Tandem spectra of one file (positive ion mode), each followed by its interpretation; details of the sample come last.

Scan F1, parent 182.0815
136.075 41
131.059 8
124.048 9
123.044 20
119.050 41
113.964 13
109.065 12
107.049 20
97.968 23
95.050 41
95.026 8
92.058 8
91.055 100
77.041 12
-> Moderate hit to Tyrosine, NC(Cc1ccc(O)cc1)C(=O)O; C9H11NO3 as [M+H]+. The formula is firmer than the structure. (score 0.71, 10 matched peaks). Retention 0.4 min.

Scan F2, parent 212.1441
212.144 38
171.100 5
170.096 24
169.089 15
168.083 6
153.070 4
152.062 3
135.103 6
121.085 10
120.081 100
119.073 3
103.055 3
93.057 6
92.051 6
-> C15H18N+; most likely C15H17N as [M+H]+. No structure assigned. Retention 7.2 min.
Possible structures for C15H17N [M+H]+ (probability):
  N-phenyl-4-propan-2-ylaniline, CC(C)c1ccc(Nc2ccccc2)cc1: 0.60
  something else: 0.40

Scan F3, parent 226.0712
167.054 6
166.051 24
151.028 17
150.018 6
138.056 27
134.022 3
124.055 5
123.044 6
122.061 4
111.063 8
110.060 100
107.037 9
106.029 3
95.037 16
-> C10H12NO5+; most likely C10H11NO5 as [M+H]+. No structure assigned. Retention 2.6 min.

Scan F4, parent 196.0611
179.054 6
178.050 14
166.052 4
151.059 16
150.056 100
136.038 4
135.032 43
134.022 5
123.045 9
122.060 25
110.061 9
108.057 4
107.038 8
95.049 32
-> C9H10NO4+; most likely C9H9NO4 as [M+H]+. No structure assigned. Retention 2.7 min.
Possible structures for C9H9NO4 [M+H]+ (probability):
  2-Hydroxy-7-methoxy-2H-1,4-benzoxazin-3(4H)-one, COc1ccc2c(c1)OC(O)C(=O)N2: 0.29
  something else: 0.71

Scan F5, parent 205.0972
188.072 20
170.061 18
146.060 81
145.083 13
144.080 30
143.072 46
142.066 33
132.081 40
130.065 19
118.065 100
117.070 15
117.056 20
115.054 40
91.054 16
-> C11H12N2O2, seen as [M+H]+. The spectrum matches Tryptophan, NC(Cc1c[nH]c2ccccc12)C(=O)O (MSI level 2). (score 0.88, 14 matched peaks). Retention 1.1 min.

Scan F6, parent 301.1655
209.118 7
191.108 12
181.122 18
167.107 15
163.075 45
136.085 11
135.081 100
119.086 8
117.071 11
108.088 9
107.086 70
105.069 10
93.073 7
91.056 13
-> C15H25O6+; most likely C15H24O6 as [M+H]+. No structure assigned. Retention 5.7 min.

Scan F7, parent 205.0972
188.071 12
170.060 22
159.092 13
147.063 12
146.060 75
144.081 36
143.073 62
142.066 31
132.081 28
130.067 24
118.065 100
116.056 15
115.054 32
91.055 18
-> Level 3: C11H12N2O2 | [M+H]+ | Tryptophan or isomer | NC(Cc1c[nH]c2ccccc12)C(=O)O. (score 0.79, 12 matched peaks). Retention 1.0 min.

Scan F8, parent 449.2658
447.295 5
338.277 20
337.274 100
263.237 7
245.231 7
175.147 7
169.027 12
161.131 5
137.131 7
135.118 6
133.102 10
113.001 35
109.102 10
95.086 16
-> C22H42O7P+; most likely C22H41O7P as [M+H]+. No structure assigned. Retention 6.9 min.
Possible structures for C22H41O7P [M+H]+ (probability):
  CCCCCC=CCC=CCCCCCCCC(=O)OCC(O)COP(=O)(O)OC: 0.44
  CCCCCC=CCC=CCCCCCCCC(=O)OC(CO)COP(=O)(O)OC (in silico): 0.05
  something else: 0.51

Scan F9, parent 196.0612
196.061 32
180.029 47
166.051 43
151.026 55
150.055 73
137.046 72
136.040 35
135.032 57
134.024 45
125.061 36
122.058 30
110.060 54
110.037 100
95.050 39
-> The ion is C9H10NO4+. Retention 2.8 min.

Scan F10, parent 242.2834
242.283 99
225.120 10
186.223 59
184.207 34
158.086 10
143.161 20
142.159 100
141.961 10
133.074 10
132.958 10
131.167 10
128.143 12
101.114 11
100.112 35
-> The ion is C16H36N+. Class: Organonitrogen compounds. Retention 10.9 min.

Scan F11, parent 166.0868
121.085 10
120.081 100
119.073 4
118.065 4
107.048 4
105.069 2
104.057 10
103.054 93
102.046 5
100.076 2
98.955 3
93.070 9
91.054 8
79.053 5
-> Tentative: Phenylalanine (C9H11NO2, [M+H]+), NC(Cc1ccccc1)C(=O)O, or a close isomer. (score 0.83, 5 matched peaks). Retention 0.5 min.

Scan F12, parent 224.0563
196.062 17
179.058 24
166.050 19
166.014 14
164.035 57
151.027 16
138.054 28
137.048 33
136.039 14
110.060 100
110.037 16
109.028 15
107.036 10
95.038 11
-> The ion is C10H10NO5+. Retention 2.8 min.
Possible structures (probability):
  6,7-dimethoxy-4H-1,4-benzoxazine-2,3-dione, COc1cc2[nH]c(=O)c(=O)oc2cc1OC as [M+H]+: 0.07
  2,4-Dihydroxy-7,8-dimethoxy-2H-1,4-benzoxazin-3(4H)-one, COc1ccc2c(c1OC)OC(O)C(=O)N2O as [M+H-H2O]+: 0.06
  something else: 0.87

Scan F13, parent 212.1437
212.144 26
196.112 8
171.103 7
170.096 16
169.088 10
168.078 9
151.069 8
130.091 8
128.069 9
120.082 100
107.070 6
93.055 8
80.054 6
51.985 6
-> C15H18N+; most likely C15H17N as [M+H]+. No structure assigned. Retention 10.6 min.
Possible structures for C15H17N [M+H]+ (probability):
  N-phenyl-4-propan-2-ylaniline, CC(C)c1ccc(Nc2ccccc2)cc1: 0.22
  something else: 0.78

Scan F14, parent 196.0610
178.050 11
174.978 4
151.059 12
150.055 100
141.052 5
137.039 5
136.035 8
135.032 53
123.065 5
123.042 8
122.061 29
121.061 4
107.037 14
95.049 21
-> C9H10NO4+; most likely C9H9NO4 as [M+H]+. No structure assigned. Retention 2.7 min.
Possible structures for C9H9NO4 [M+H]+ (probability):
  2-Hydroxy-7-methoxy-2H-1,4-benzoxazin-3(4H)-one, COc1ccc2c(c1)OC(O)C(=O)N2: 0.29
  something else: 0.71

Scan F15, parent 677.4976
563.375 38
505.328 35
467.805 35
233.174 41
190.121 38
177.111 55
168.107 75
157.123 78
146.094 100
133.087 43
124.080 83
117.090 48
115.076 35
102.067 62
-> No confident match or formula. Retention 9.9 min.

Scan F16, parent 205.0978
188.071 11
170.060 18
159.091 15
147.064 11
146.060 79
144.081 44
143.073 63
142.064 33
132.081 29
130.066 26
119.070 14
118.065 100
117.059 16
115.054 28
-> C11H12N2O2, seen as [M+H]+. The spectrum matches Tryptophan, NC(Cc1c[nH]c2ccccc12)C(=O)O (MSI level 2). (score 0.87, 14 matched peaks). Retention 1.2 min.

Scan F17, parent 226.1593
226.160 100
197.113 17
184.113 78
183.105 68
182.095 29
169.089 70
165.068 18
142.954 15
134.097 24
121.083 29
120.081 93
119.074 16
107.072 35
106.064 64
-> The ion is C16H20N+. Retention 7.5 min.

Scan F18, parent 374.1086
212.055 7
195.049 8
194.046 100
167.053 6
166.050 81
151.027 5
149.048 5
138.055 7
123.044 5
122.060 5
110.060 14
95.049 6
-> Level 3: C15H19NO10 | [M+H]+ | DIMBOA + O-Hex or isomer | COc1ccc2c(c1)OC(OC1OC(CO)C(O)C(O)C1O)C(=O)N2O. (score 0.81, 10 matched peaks). Retention 2.8 min.

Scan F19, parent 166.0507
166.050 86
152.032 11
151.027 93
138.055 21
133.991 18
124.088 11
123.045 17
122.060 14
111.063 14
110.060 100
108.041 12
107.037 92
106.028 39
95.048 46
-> C8H8NO3+; most likely C8H7NO3 as [M+H]+. No structure assigned. Retention 3.3 min.
Possible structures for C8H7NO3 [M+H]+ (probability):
  Coixol, COc1ccc2nc(O)oc2c1: 0.43
  5-methoxy-3H-1,3-benzoxazol-2-one, COc1ccc2oc(=O)[nH]c2c1: 0.06
  something else: 0.51

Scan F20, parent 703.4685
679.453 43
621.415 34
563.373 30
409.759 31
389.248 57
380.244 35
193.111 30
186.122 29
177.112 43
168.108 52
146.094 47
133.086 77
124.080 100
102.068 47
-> No confident match or formula. Retention 9.9 min.

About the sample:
Source: Bacillus pumilus with Zea mays
Instrument: maXis
Preparation in this study: Rhizosphere extracted with 80% methanol; maXis QTOF, C18 column, positive mode, 5 µL injection.
Run details: method: C18 column, positive mode, maXis; treatment: Bacillus pumilus inoculation; extract: 80% methanol; material: maize rhizosphere
Study: 2015 10 05 BacilliInteractions
